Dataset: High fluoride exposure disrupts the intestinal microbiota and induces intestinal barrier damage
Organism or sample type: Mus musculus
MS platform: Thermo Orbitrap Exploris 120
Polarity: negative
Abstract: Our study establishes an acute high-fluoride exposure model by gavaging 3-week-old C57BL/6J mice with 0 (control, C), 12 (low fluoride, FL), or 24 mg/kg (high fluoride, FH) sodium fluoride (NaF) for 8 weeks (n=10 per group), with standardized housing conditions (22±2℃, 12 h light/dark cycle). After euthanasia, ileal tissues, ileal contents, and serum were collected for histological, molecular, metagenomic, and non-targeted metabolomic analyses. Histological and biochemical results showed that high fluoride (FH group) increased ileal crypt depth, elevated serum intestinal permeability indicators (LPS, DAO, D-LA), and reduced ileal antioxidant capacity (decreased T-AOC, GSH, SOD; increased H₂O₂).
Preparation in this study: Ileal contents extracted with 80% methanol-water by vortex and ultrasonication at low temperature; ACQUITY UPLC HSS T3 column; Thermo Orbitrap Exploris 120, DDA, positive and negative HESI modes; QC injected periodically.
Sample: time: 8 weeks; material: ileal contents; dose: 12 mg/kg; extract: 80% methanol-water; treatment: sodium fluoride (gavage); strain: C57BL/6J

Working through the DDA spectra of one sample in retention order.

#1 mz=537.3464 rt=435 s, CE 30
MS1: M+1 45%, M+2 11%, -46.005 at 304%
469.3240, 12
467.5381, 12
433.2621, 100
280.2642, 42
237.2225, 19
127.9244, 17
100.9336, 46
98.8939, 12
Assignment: Unknown.

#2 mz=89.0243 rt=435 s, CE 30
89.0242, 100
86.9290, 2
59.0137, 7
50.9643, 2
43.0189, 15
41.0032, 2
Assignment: The ion is C3H5O3-.
Annotated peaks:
- 41.0032 C2HO-
- 43.0189 C2H3O-
- 59.0137 C2H3O2-
- 89.0242 C3H5O3- precursor

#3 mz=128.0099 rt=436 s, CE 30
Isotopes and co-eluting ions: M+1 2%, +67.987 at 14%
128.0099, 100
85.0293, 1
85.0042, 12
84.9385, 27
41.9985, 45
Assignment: The ion is C3H2N3O3-.
Annotated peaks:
- 41.9985 CNO-
- 85.0042 C2HN2O2-
- 128.0099 C3H2N3O3- precursor

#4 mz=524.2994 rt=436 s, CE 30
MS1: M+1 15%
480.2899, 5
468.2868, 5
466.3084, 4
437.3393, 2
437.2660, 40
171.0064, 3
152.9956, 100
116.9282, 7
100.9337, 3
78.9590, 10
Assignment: Lipid LPS 18:0 (C24H48NO9P, [M-H]-); chains and positions are not fixed.
Annotated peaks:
- 78.9590 O3P-
- 152.9956 C3H6O5P-
- 437.2660 C21H42O7P-

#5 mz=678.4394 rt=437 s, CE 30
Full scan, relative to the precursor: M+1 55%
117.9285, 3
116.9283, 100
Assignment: No confident match or formula.

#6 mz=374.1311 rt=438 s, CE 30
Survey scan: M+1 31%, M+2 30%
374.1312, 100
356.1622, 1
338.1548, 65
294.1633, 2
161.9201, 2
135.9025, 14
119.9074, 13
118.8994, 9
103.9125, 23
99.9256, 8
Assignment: Not annotated.

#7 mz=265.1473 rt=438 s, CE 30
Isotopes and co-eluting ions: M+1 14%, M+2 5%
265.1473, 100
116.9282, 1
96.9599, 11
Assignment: [M-H]- of C12H26O4S: Dodecyl sulfate, CCCCCCCCCCCCOS(=O)(=O)O, or an isomer much like it. Likely class: Organic sulfuric acids and derivatives.
Candidates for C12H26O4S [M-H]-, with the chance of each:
- Dodecyl sulfate, CCCCCCCCCCCCOS(=O)(=O)O (91%)
- not listed (9%)
Annotated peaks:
- 96.9599 HO4S-
- 265.1473 C12H25O4S- precursor

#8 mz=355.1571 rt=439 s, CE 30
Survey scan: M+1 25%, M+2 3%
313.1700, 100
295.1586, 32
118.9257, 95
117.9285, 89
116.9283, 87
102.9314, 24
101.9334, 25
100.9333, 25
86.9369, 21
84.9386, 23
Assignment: Unknown.

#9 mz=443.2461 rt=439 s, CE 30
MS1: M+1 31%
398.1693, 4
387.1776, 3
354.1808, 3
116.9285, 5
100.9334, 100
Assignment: No annotation.

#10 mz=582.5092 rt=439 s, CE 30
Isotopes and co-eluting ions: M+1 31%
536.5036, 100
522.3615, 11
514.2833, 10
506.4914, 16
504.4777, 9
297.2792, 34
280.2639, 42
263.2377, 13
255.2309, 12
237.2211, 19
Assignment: The ion is C35H68NO5-. Likely class: Sphingolipids.
Annotated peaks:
- 237.2211 C16H29O-
- 263.2377 C18H31O-
- 280.2639 C18H34NO-
- 297.2792 C19H37O2-
- 504.4777 C33H62NO2-
- 536.5036 C34H66NO3-

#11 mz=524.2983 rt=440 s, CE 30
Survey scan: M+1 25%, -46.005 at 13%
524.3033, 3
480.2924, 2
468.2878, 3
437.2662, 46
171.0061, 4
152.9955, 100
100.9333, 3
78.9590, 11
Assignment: [M-H]- of LPS 18:0, C24H48NO9P; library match, given at the level the spectrum supports. (lysophosphatidylserine).
Annotated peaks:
- 78.9590 O3P-
- 152.9955 C3H6O5P-
- 171.0061 C3H8O6P-
- 437.2662 C21H42O7P-
- 524.3033 C24H47NO9P- precursor

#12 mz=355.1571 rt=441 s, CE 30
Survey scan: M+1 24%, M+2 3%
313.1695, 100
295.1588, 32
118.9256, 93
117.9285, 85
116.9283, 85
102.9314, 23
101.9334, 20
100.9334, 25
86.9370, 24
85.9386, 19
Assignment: No annotation.

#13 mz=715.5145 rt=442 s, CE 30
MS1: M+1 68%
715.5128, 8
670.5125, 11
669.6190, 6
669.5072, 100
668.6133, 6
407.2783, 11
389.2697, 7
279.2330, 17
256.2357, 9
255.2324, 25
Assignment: The ion is C43H71O8-. Likely class: Steroids and steroid derivatives.
Annotated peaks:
- 255.2324 C16H31O2-
- 279.2330 C18H31O2-
- 389.2697 C24H37O4-
- 407.2783 C24H39O5-
- 669.5072 C42H69O6-
- 715.5128 C43H71O8- precursor

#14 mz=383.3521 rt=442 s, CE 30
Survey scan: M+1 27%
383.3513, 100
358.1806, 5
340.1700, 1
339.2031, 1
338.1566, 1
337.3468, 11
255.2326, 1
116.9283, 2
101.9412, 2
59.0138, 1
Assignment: The ion is C24H47O3-. Likely class: Fatty Acyls.
Annotated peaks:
- 59.0138 C2H3O2-
- 255.2326 C16H31O2-
- 337.3468 C23H45O-
- 383.3513 C24H47O3- precursor

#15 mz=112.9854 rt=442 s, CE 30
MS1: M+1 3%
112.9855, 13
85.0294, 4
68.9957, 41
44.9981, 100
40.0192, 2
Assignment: The ion is C2H2NaO4-. This ion alone may not settle the call.
Annotated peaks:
- 44.9981 CHO2-
- 68.9957 CH2NaO2-
- 112.9855 C2H2NaO4- precursor

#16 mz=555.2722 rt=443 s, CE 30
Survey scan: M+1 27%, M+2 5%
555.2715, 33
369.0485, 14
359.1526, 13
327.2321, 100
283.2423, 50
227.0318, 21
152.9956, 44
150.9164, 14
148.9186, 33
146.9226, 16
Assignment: Lipid: LPG 22:6 (C28H45O9P, [M-H]-). The chain is known only by its carbons and double bonds.
Annotated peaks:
- 152.9956 C3H6O5P-
- 227.0318 C6H12O7P-
- 283.2423 C21H31-
- 327.2321 C22H31O2-
- 555.2715 C28H44O9P- precursor

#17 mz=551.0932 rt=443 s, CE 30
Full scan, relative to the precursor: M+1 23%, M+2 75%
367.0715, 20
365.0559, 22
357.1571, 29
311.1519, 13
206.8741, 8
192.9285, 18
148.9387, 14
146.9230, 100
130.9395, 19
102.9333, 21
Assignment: Not annotated.

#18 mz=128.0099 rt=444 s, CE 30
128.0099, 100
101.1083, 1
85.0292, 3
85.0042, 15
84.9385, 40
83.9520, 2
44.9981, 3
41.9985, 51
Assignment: The ion is C3H2N3O3-.
Annotated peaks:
- 41.9985 CNO-
- 44.9981 CHO2-
- 85.0042 C2HN2O2-
- 128.0099 C3H2N3O3- precursor

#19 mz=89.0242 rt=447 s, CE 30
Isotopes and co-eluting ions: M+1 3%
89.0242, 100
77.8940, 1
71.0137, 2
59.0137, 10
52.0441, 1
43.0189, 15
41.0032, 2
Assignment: The ion is C3H5O3-.
Annotated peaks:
- 41.0032 C2HO-
- 43.0189 C2H3O-
- 59.0137 C2H3O2-
- 71.0137 C3H3O2-
- 89.0242 C3H5O3- precursor

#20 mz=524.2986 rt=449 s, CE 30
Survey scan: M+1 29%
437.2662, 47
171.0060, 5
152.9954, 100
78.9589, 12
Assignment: LPS 18:0, C24H48NO9P, [M-H]- (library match). (lysophosphatidylserine).
Annotated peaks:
- 78.9589 O3P-
- 152.9954 C3H6O5P-
- 171.0060 C3H8O6P-
- 437.2662 C21H42O7P-
